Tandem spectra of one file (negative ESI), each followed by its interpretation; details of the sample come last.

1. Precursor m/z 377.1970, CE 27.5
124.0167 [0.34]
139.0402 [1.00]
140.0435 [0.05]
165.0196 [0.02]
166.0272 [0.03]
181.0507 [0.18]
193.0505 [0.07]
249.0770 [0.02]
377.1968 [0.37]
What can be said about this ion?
C21H29O6-; most likely C21H30O6 as [M-H]-. No structure assigned.
Peak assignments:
  377.1968 precursor
  193.0505 C10H9O4-
  181.0507 C9H9O4-
  139.0402 C7H7O3-
  124.0167 C6H4O3-•

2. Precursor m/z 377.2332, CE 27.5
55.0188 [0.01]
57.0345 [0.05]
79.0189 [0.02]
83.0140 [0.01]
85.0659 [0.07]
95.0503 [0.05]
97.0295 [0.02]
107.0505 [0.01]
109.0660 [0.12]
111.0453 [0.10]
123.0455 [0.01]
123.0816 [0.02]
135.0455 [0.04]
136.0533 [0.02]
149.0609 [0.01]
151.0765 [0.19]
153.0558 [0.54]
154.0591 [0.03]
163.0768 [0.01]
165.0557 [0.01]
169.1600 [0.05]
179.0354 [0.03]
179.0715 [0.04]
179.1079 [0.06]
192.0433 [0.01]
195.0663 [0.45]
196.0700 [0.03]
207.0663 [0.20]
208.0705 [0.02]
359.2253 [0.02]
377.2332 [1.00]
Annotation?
Ion formula C22H33O5-; adduct and structure open.
Peak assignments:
  377.2332 precursor
  207.0663 C11H11O4-
  195.0663 C10H11O4-
  179.1079 C11H15O2-
  179.0715 C10H11O3-
  179.0354 C9H7O4-
  169.1600 C11H21O-
  153.0558 C8H9O3-
  151.0765 C9H11O2-
  135.0455 C8H7O2-
  123.0816 C8H11O-
  111.0453 C6H7O2-
  109.0660 C7H9O-
  95.0503 C6H7O-
  85.0659 C5H9O-
  79.0189 C5H3O-
  57.0345 C3H5O-

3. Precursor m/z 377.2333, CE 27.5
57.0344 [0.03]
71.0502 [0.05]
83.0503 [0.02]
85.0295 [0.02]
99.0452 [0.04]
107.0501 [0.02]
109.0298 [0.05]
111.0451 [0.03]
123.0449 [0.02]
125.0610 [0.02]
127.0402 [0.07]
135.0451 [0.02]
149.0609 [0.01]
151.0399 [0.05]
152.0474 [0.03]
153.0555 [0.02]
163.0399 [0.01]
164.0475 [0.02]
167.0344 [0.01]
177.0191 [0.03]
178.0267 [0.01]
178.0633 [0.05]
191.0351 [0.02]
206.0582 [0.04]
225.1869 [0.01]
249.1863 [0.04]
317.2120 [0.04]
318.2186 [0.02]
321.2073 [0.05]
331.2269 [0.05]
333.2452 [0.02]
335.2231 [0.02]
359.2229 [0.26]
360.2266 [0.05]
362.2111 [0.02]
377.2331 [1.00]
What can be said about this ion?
Ion formula C22H33O5-; adduct and structure open.
Peak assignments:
  377.2331 precursor
  359.2229 C22H31O4-
  335.2231 C20H31O4-
  321.2073 C19H29O4-
  317.2120 C20H29O3-
  249.1863 C16H25O2-
  225.1869 C14H25O2-
  206.0582 C11H10O4-•
  191.0351 C10H7O4-
  178.0633 C10H10O3-•
  177.0191 C9H5O4-
  167.0344 C8H7O4-
  163.0399 C9H7O3-
  153.0555 C8H9O3-
  151.0399 C8H7O3-
  149.0609 C9H9O2-
  135.0451 C8H7O2-
  127.0402 C6H7O3-
  125.0610 C7H9O2-
  123.0449 C7H7O2-
  111.0451 C6H7O2-
  109.0298 C6H5O2-
  107.0501 C7H7O-
  99.0452 C5H7O2-
  85.0295 C4H5O2-
  83.0503 C5H7O-
  71.0502 C4H7O-
  57.0344 C3H5O-

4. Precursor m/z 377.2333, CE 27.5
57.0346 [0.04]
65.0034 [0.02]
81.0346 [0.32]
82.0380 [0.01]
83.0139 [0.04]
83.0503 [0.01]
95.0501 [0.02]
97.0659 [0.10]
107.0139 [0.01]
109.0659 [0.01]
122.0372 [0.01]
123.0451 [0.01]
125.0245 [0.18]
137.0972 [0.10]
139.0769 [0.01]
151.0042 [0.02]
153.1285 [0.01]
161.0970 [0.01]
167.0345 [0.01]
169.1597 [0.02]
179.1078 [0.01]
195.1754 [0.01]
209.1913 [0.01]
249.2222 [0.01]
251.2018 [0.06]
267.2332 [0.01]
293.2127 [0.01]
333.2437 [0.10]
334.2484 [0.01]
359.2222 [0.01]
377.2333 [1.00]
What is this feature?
Ion formula C22H33O5-; adduct and structure open. Likely class: Organooxygen compounds.
Peak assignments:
  377.2333 precursor
  333.2437 C21H33O3-
  251.2018 C16H27O2-
  179.1078 C11H15O2-
  169.1597 C11H21O-
  137.0972 C9H13O-
  125.0245 C6H5O3-
  97.0659 C6H9O-
  95.0501 C6H7O-
  83.0139 C4H3O2-
  81.0346 C5H5O-
  65.0034 C4HO-
  57.0346 C3H5O-

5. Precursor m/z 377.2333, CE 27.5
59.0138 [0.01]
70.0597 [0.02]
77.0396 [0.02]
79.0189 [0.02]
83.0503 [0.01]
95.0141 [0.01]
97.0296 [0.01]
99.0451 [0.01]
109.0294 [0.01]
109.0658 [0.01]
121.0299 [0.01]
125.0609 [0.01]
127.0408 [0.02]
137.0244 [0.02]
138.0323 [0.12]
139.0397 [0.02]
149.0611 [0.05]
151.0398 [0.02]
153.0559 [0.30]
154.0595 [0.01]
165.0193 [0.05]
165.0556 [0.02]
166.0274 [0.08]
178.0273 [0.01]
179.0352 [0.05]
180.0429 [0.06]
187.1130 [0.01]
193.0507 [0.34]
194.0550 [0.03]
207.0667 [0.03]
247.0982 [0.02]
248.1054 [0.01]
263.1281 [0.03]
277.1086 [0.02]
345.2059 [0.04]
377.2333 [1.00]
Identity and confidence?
Ion formula C22H33O5-; adduct and structure open.
Peak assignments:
  377.2333 precursor
  277.1086 C15H17O5-
  247.0982 C14H15O4-
  207.0667 C11H11O4-
  193.0507 C10H9O4-
  187.1130 C13H15O-
  180.0429 C9H8O4-•
  179.0352 C9H7O4-
  166.0274 C8H6O4-•
  165.0556 C9H9O3-
  165.0193 C8H5O4-
  153.0559 C8H9O3-
  151.0398 C8H7O3-
  149.0611 C9H9O2-
  139.0397 C7H7O3-
  138.0323 C7H6O3-•
  137.0244 C7H5O3-
  127.0408 C6H7O3-
  125.0609 C7H9O2-
  99.0451 C5H7O2-
  79.0189 C5H3O-
  77.0396 C6H5-

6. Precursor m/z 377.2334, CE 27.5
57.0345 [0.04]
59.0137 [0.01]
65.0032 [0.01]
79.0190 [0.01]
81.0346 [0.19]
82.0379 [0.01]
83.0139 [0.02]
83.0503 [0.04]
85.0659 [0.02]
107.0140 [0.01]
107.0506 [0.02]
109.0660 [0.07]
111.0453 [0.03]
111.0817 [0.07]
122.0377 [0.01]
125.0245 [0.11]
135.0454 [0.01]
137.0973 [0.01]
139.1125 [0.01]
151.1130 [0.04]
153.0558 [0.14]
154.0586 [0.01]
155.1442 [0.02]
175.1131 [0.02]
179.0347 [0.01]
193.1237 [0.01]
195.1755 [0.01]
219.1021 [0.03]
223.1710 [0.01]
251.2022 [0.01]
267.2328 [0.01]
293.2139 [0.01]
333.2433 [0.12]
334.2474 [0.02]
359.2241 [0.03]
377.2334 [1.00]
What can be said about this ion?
Ion formula C22H33O5-; adduct and structure open.
Peak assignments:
  377.2334 precursor
  359.2241 C22H31O4-
  333.2433 C21H33O3-
  251.2022 C16H27O2-
  223.1710 C14H23O2-
  219.1021 C13H15O3-
  195.1755 C13H23O-
  193.1237 C12H17O2-
  175.1131 C12H15O-
  155.1442 C10H19O-
  153.0558 C8H9O3-
  151.1130 C10H15O-
  137.0973 C9H13O-
  135.0454 C8H7O2-
  125.0245 C6H5O3-
  111.0817 C7H11O-
  111.0453 C6H7O2-
  109.0660 C7H9O-
  107.0506 C7H7O-
  85.0659 C5H9O-
  83.0503 C5H7O-
  83.0139 C4H3O2-
  81.0346 C5H5O-
  79.0190 C5H3O-
  65.0032 C4HO-
  59.0137 C2H3O2-
  57.0345 C3H5O-

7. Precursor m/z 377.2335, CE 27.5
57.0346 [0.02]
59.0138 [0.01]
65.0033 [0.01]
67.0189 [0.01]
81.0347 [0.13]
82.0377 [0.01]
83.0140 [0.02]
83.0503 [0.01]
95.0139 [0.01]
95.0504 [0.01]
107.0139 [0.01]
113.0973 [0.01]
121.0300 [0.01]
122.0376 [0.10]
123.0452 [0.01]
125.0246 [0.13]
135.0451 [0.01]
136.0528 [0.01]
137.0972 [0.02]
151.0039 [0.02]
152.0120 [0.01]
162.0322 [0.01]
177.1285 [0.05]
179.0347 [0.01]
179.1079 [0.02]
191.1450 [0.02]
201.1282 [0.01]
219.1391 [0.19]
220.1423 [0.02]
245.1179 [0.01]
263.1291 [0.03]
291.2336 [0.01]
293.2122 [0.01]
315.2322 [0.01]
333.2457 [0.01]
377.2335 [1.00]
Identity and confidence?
Ion formula C22H33O5-; adduct and structure open.
Peak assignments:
  377.2335 precursor
  293.2122 C18H29O3-
  263.1291 C15H19O4-
  219.1391 C14H19O2-
  191.1450 C13H19O-
  179.1079 C11H15O2-
  177.1285 C12H17O-
  137.0972 C9H13O-
  125.0246 C6H5O3-
  123.0452 C7H7O2-
  122.0376 C7H6O2-•
  113.0973 C7H13O-
  83.0140 C4H3O2-
  81.0347 C5H5O-
  65.0033 C4HO-
  57.0346 C3H5O-

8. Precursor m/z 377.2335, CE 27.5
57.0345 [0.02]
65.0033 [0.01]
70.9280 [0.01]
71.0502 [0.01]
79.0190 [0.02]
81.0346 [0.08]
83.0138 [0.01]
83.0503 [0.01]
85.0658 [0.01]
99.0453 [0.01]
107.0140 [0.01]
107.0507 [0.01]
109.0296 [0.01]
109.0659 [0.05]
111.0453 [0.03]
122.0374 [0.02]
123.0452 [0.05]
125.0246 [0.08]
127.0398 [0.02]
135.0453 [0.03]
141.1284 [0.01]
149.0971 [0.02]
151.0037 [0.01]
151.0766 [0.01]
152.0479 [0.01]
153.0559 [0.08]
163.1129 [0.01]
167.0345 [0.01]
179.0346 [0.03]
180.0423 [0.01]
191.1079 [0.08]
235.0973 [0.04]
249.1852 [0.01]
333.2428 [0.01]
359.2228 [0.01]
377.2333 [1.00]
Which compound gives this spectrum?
Ion formula C22H33O5-; adduct and structure open.
Peak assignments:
  377.2333 precursor
  359.2228 C22H31O4-
  235.0973 C13H15O4-
  191.1079 C12H15O2-
  180.0423 C9H8O4-•
  179.0346 C9H7O4-
  167.0345 C8H7O4-
  163.1129 C11H15O-
  153.0559 C8H9O3-
  151.0766 C9H11O2-
  149.0971 C10H13O-
  141.1284 C9H17O-
  135.0453 C8H7O2-
  127.0398 C6H7O3-
  125.0246 C6H5O3-
  123.0452 C7H7O2-
  122.0374 C7H6O2-•
  111.0453 C6H7O2-
  109.0659 C7H9O-
  109.0296 C6H5O2-
  107.0507 C7H7O-
  99.0453 C5H7O2-
  85.0658 C5H9O-
  83.0503 C5H7O-
  83.0138 C4H3O2-
  81.0346 C5H5O-
  79.0190 C5H3O-
  71.0502 C4H7O-
  65.0033 C4HO-
  57.0345 C3H5O-

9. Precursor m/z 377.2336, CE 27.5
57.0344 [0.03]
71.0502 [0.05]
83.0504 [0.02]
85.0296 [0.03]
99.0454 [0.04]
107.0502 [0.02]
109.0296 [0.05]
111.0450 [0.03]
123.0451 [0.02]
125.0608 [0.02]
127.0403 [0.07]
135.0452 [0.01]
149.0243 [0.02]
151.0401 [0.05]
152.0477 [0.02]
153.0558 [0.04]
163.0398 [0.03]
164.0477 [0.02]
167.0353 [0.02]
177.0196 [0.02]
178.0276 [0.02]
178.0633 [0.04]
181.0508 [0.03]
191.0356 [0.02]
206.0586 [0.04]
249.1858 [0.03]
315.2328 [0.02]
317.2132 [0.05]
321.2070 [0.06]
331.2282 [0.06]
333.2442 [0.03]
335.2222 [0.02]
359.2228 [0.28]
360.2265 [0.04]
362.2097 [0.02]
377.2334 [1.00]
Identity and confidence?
Ion formula C22H33O5-; adduct and structure open.
Peak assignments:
  377.2334 precursor
  359.2228 C22H31O4-
  333.2442 C21H33O3-
  331.2282 C21H31O3-
  321.2070 C19H29O4-
  317.2132 C20H29O3-
  315.2328 C21H31O2-
  249.1858 C16H25O2-
  206.0586 C11H10O4-•
  191.0356 C10H7O4-
  181.0508 C9H9O4-
  178.0633 C10H10O3-•
  177.0196 C9H5O4-
  167.0353 C8H7O4-
  163.0398 C9H7O3-
  153.0558 C8H9O3-
  151.0401 C8H7O3-
  149.0243 C8H5O3-
  135.0452 C8H7O2-
  127.0403 C6H7O3-
  125.0608 C7H9O2-
  123.0451 C7H7O2-
  111.0450 C6H7O2-
  109.0296 C6H5O2-
  107.0502 C7H7O-
  99.0454 C5H7O2-
  85.0296 C4H5O2-
  83.0504 C5H7O-
  71.0502 C4H7O-
  57.0344 C3H5O-

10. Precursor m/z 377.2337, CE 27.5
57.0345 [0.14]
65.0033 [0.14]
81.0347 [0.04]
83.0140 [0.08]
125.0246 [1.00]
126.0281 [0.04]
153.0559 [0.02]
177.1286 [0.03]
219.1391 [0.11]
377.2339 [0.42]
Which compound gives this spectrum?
Ion formula C22H33O5-; adduct and structure open.
Peak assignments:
  377.2339 precursor
  219.1391 C14H19O2-
  125.0246 C6H5O3-
  83.0140 C4H3O2-
  65.0033 C4HO-
  57.0345 C3H5O-

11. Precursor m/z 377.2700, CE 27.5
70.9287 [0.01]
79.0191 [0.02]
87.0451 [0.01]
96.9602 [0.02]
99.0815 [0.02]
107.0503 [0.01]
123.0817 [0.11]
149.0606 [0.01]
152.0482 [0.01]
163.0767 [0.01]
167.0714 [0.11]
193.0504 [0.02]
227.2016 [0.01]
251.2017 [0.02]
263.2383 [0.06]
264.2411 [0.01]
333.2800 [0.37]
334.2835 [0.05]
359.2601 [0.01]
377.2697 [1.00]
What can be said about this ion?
C23H37O4-; most likely C23H38O4 as [M-H]-. No structure assigned.
Peak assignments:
  377.2697 precursor
  333.2800 C22H37O2-
  263.2383 C18H31O-
  251.2017 C16H27O2-
  193.0504 C10H9O4-
  167.0714 C9H11O3-
  123.0817 C8H11O-
  99.0815 C6H11O-
  79.0191 C5H3O-
Possible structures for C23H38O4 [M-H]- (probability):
  CCCCCCCCCCCCCC(=O)c1c(O)c(C)c(O)c(CC)c1O (in silico), p=0.13
  something else, p=0.87

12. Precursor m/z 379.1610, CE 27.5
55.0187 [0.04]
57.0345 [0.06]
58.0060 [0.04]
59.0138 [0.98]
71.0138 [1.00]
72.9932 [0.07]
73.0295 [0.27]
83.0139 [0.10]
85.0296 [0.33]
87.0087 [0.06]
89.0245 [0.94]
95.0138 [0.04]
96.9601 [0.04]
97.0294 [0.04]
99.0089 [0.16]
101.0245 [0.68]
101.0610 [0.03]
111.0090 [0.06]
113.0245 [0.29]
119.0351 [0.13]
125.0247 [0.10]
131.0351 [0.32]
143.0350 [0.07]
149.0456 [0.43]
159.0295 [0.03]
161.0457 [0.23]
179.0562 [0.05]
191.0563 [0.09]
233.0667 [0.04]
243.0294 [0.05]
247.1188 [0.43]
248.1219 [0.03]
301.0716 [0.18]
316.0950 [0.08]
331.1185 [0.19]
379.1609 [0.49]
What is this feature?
Ion formula C16H27O10-; adduct and structure open.
Peak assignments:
  379.1609 precursor
  247.1188 C11H19O6-
  191.0563 C7H11O6-
  179.0562 C6H11O6-
  161.0457 C6H9O5-
  149.0456 C5H9O5-
  143.0350 C6H7O4-
  131.0351 C5H7O4-
  125.0247 C6H5O3-
  119.0351 C4H7O4-
  113.0245 C5H5O3-
  111.0090 C5H3O3-
  101.0245 C4H5O3-
  99.0089 C4H3O3-
  95.0138 C5H3O2-
  89.0245 C3H5O3-
  87.0087 C3H3O3-
  85.0296 C4H5O2-
  83.0139 C4H3O2-
  73.0295 C3H5O2-
  72.9932 C2HO3-
  71.0138 C3H3O2-
  59.0138 C2H3O2-
  57.0345 C3H5O-

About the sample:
Organism listed for the study: Syzygium hancei
Mass spectrometer: Q Exactive
Data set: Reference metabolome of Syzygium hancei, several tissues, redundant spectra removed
